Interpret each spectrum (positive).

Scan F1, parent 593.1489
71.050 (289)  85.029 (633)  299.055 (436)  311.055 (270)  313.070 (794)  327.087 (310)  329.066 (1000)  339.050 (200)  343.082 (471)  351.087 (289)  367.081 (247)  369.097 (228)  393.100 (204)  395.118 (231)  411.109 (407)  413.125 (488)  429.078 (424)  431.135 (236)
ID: Assigned ions: 329.066 C17H13O7+, 313.070 C17H13O6+, 85.029 C4H5O2+. Likely formula C27H28O15 ([M+H]+, ion C27H29O15+). Class: Flavonoids. RT = 535 s

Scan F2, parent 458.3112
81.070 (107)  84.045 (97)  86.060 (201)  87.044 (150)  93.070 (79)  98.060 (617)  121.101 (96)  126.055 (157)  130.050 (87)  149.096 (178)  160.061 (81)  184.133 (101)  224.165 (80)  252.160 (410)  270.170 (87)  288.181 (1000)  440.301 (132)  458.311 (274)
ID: Fragments: 288.181 C14H26NO5+, 252.160 C14H22NO3+, 98.060 C5H8NO+. Ion formula C24H44NO7+; adduct and structure open. RT = 536 s

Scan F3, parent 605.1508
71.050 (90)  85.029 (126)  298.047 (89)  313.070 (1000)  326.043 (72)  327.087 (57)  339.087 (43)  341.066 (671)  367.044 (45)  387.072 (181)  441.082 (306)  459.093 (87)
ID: Main product ions: 441.082 C22H17O10+, 387.072 C19H15O9+, 341.066 C18H13O7+, 313.070 C17H13O6+, 85.029 C4H5O2+, 71.050 C4H7O+. Likely formula C28H28O15 ([M+H]+, ion C28H29O15+). Class: Flavonoids. RT = 537 s

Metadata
Study organism: Solanum lycopersicum
Acquired on: Q Exactive
Extract: methanol-water (1:1)
Method: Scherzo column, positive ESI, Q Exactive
Data set: Tomato Endophyte Positive Mode
Accession: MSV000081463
